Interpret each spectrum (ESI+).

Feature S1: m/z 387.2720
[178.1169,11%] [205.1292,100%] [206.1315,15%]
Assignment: Composition C20H36N4NaO2+; not identified further. Confidence 0.98. Eluted at 234 s.

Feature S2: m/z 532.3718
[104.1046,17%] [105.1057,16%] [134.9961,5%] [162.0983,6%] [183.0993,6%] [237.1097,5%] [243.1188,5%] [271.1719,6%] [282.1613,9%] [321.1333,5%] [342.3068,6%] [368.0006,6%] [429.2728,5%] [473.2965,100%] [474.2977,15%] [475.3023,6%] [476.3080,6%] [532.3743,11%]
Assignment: Main product ions: 473.2965 C23H47NaO6P+, 183.0993 C8H16NaO3+. Likely formula C26H56NO6P ([M+Na]+, ion C26H56NNaO6P+). Confidence 0.91. Eluted at 453 s.
Structure candidates for C26H56NO6P [M+Na]+, most likely first: CCCCCCCCCCCCCCCCCOCC(COP(=O)([O-])OCC[N+](C)(C)C)OC: 0.07; 1-O-Hexadecyl-2-O-ethyl-glycero-3-phosphocholine, CCCCCCCCCCCCCCCCOCC(COP(=O)([O-])OCC[N+](C)(C)C)OCC: 0.05; not listed: 0.88

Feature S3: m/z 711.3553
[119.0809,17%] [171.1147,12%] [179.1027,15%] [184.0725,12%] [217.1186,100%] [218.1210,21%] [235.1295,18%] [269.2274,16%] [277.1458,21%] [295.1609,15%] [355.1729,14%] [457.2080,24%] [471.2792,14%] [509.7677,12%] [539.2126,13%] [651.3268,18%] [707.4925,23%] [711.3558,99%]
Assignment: Ion C39H45F2N8O3+; neutral C39H44F2N8O3, RDBE 21; structure open. Eluted at 456 s.

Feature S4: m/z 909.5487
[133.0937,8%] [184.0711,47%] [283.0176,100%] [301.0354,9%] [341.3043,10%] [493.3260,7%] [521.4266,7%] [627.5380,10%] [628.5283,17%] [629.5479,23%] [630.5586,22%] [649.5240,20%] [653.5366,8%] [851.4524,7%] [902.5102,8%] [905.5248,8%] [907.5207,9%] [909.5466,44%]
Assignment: No annotation. Eluted at 476 s.

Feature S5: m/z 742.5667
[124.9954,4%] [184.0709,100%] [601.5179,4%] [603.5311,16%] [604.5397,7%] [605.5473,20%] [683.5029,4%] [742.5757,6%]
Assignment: Fragments: 683.5029 C39H72O7P+, 605.5473 C39H73O4+, 604.5397 C35H75NO4P+, 603.5311 C39H71O4+, 601.5179 C39H69O4+. Composition C42H81NO7P+; not identified further. Confidence 0.99. Eluted at 530 s.

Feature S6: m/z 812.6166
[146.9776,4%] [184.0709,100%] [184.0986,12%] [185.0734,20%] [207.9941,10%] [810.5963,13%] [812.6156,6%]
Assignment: Composition C46H87NO8P+; not identified further. Likely class: Glycerophospholipids. Confidence 1.00. Eluted at 635 s.

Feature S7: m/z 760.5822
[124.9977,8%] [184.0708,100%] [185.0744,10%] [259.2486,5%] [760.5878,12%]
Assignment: Composition C42H83NO8P+; not identified further. Confidence 1.00. Eluted at 703 s.

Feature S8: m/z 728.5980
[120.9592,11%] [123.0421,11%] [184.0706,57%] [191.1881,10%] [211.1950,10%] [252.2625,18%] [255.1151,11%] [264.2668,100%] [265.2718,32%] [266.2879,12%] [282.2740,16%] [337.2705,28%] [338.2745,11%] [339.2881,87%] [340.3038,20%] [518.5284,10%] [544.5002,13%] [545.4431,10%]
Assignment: Fragment formulas: 545.4431 C31H61O7+, 518.5284 C35H68NO+, 339.2881 C21H39O3+, 337.2705 C21H37O3+, 264.2668 C18H34N+. hexosylceramide; HexCer 18:1;O2/18:0; C42H81NO8; [M+H]+. Double-bond positions are not determined. Eluted at 725 s.

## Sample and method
Species: Homo sapiens
Mass spectrometer: maXis
This injection: method: Bruker maXis Impact II, C18 reversed-phase LC-MS/MS; extract: ethyl acetate and methanol; clinical group: cystic fibrosis; material: sputum
Title: Longitudinal CF Sputum Samples
Tags: Cystic Fibrosis
MassIVE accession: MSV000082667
